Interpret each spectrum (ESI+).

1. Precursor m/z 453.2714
**+++ [over 33%]** 227.140 [C11H19N2O3+]
**+ [up to 8%]** 199.146; 286.104; 291.168; 368.151; 368.655; 414.226; 414.251
-> Composition C22H37N4O6+; not identified further. Likely class: Carboxylic acids and derivatives. tR 669 s.

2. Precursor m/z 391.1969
**+++ [over 33%]** 263.139
**++ [8 to 33%]** 320.163 [C16H22N3O4+ loss of C3H5NO]
**+ [up to 8%]** 70.067; 149.023 [C8H5O3+]; 155.084; 217.141; 226.112; 345.174; 373.178
-> Ion C19H27N4O5+, likely [M+H]+ of C19H26N4O5; structure open. Likely class: Polypeptides. tR 706 s.
Structure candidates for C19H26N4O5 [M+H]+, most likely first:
- CC(N)C(=O)NCC(=O)N1CCCC1C(=O)NC(Cc1ccccc1)C(=O)O (in silico), p=22%
- none of these, p=78%

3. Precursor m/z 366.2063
**+++ [over 33%]** 86.098 [C5H12N+]; 244.173
**++ [8 to 33%]** 120.082 [C8H10N+]; 143.118; 171.113; 226.157; 300.134; 301.192; 320.076; 325.068
-> Composition C14H33NNaO8+; not identified further. This ion alone may not settle the call. tR 685 s.

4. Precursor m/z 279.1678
**+++ [over 33%]** 86.098 [C5H12N+ loss of C10H11NO3]; 149.024 [C8H5O3+ loss of C7H18N2]; 279.171 [precursor]
**++ [8 to 33%]** 166.088 [C9H12NO2+ loss of C6H11NO]; 205.087 [C12H13O3+ loss of C3H10N2]
**+ [up to 8%]** 120.084; 201.049; 221.152; 233.170
-> Ion C15H23N2O3+, likely [M+H]+ of C15H22N2O3; structure open. Likely class: Carboxylic acids and derivatives. tR 714 s.
Structure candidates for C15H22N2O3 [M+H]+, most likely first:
- H-Ile-Phe, CCC(C)C(N)C(=O)NC(Cc1ccccc1)C(=O)O, p=17%
- H-Leu-Phe-OH, CC(C)CC(N)C(=O)NC(Cc1ccccc1)C(=O)O, p=6%
- none of these, p=77%

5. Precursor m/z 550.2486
**+++ [over 33%]** 136.076 [C8H10NO+]; 223.107; 429.217; 435.272; 447.217 [C23H31N2O7+ loss of C2H5N3O2]
**++ [8 to 33%]** 205.099 [C11H13N2O2+]; 239.104 [C11H15N2O4+]; 251.104 [C12H15N2O4+]; 312.155; 457.199
-> Ion C25H36N5O9+, likely [M+H]+ of C25H35N5O9; structure open. Likely class: Polypeptides. tR 741 s.
Structure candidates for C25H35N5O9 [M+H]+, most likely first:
- CC(C)CC(NC(=O)C1CCC(=O)N1)C(=O)NC(CO)C(=O)NC(Cc1ccc(O)cc1)C(=O)NCC(=O)O (in silico), p=12%
- CCC(C)C(NC(=O)C1CCC(=O)N1)C(=O)NC(CO)C(=O)NC(Cc1ccc(O)cc1)C(=O)NCC(=O)O (in silico), p=4%
- none of these, p=84%

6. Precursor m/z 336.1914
**+++ [over 33%]** 143.118 [C7H15N2O+ loss of C10H11NO3]; 171.114 [C8H15N2O2+ loss of C9H11NO2]
**++ [8 to 33%]** 120.081 [C8H10N+]; 166.089; 202.107 [C9H16NO4+ loss of C8H10N2]; 284.191; 318.161
**+ [up to 8%]** 115.075 [C6H11O2+]; 177.110; 324.231
-> Ion C17H26N3O4+, likely [M+H]+ of C17H25N3O4; structure open. tR 756 s.
Structure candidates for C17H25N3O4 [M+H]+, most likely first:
- Gly-Leu-Phe, CC(C)CC(NC(=O)CN)C(=O)NC(Cc1ccccc1)C(=O)O, p=19%
- Leu-Gly-Phe, CC(C)CC(N)C(=O)NCC(=O)NC(Cc1ccccc1)C(=O)O, p=5%
- Val-Ala-Phe, CC(NC(=O)C(N)C(C)C)C(=O)NC(Cc1ccccc1)C(=O)O, p=4%
- none of these, p=72%

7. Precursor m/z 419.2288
**+++ [over 33%]** 263.141 [C14H19N2O3+ loss of C7H12N2O2]; 320.166
**++ [8 to 33%]** 419.232 [precursor]
**+ [up to 8%]** 70.067 [C4H8N+]; 127.085; 155.081 [C7H11N2O2+]; 254.153
-> Ion C21H31N4O5+, likely [M+H]+ of C21H30N4O5; structure open. tR 752 s.
Structure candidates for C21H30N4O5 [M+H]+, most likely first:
- CC(C)C(N)C(=O)NCC(=O)N1CCCC1C(=O)NC(Cc1ccccc1)C(=O)O (in silico), p=22%
- none of these, p=78%

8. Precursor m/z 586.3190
**+++ [over 33%]** 270.148; 416.217
**++ [8 to 33%]** 171.077 [C7H11N2O3+]; 242.151 [C11H20N3O3+]; 341.184; 412.258; 440.254; 501.216; 511.288 [C23H39N6O7+ loss of C2H5NO2]
**+ [up to 8%]** 483.289
-> Ion C25H44N7O9+, likely [M+H]+ of C25H43N7O9; structure open. tR 674 s.

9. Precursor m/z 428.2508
**+++ [over 33%]** 173.092 [C7H13N2O3+]; 256.168; 272.164; 313.187 [C14H25N4O4+ loss of C5H9NO2]; 428.252 [precursor]
**++ [8 to 33%]** 72.081 [C4H10N+]; 116.070 [C5H10NO2+]; 157.100 [C7H13N2O2+]; 211.142 [C6H19N4O4+]; 285.194 [C13H25N4O3+ loss of C6H9NO3]
-> Ion C19H34N5O6+, likely [M+H]+ of C19H33N5O6; structure open. Likely class: Polypeptides. tR 656 s.
Structure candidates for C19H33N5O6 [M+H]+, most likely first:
- CC(C)C(N)C(=O)NCC(=O)NC(C(=O)NCC(=O)N1CCCC1C(=O)O)C(C)C (in silico), p=10%
- none of these, p=90%

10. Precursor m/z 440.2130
**+++ [over 33%]** 266.116 [C12H16N3O4+ loss of C7H14N2O3]; 337.190 [C16H25N4O4+ loss of C3H5NO3]
**++ [8 to 33%]** 169.135 [C9H17N2O+]; 365.180 [C17H25N4O5+ loss of C2H5NO2]; 440.214 [precursor]
**+ [up to 8%]** 70.066 [C4H8N+]; 201.125 [C9H17N2O3+]; 272.163; 311.100 [C12H15N4O6+ loss of C7H15NO]; 366.092
-> Ion C19H30N5O7+, likely [M+H]+ of C19H29N5O7; structure open. Likely class: Polypeptides. tR 657 s.
Structure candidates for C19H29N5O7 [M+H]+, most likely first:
- CC(C)C(NC(=O)C1CCCN1C(=O)CNC(=O)C1CCC(=O)N1)C(=O)NCC(=O)O (in silico), p=22%
- none of these, p=78%

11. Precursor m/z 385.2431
**+++ [over 33%]** 229.157 [C11H21N2O3+ loss of C7H12N2O2]
**++ [8 to 33%]** 202.110; 286.182
**+ [up to 8%]** 70.067 [C4H8N+]; 123.115; 129.101; 215.134; 254.151 [C12H20N3O3+ loss of C6H13NO2]; 285.187; 339.238 [C17H31N4O3+ loss of CH2O2]
-> Ion C18H33N4O5+, likely [M+H]+ of C18H32N4O5; structure open. Likely class: Polypeptides. tR 706 s.
Structure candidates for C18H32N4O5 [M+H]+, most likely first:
- CCC(C)C(NC(=O)C1CCCN1C(=O)CNC(=O)C(N)C(C)C)C(=O)O (in silico), p=12%
- CC(C)CC(NC(=O)C1CCCN1C(=O)CNC(=O)C(N)C(C)C)C(=O)O (in silico), p=7%
- none of these, p=81%

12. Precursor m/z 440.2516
**+++ [over 33%]** 325.190 [C15H25N4O4+ loss of C5H9NO2]; 440.254 [precursor]
**++ [8 to 33%]** 155.082 [C7H11N2O2+]; 173.092 [C7H13N2O3+]; 240.172 [C12H22N3O2+]; 268.167 [C13H22N3O3+ loss of C7H12N2O3]; 297.193 [C14H25N4O3+ loss of C6H9NO3]
**+ [up to 8%]** 127.088 [C6H11N2O+]; 250.156 [C13H20N3O2+ loss of C7H14N2O4]; 383.228 [C18H31N4O5+ loss of C2H3NO]
-> Ion C20H34N5O6+, likely [M+H]+ of C20H33N5O6; structure open. Likely class: Polypeptides. tR 675 s.
Structure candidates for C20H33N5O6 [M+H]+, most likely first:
- CC(C)CC(NC(=O)C1CCCN1C(=O)CN)C(=O)NCC(=O)N1CCCC1C(=O)O, p=35%
- CCC(C)C(NC(=O)C1CCCN1C(=O)CN)C(=O)NCC(=O)N1CCCC1C(=O)O, p=19%
- none of these, p=46%

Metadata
Mass spectrometer: TripleTOF 5600
Study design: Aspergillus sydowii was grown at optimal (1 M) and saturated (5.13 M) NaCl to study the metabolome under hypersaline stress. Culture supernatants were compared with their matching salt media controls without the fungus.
Run details: treatment: 1 M NaCl (optimal); method: TripleTOF 5600+ positive, Phenyl-Hexyl nanoLC; run type: medium control; material: culture medium
Title: Untargeted Metabolomics of cell-free extracts from Aspergillus sydowii grown under low- and high-salt conditions
Tags: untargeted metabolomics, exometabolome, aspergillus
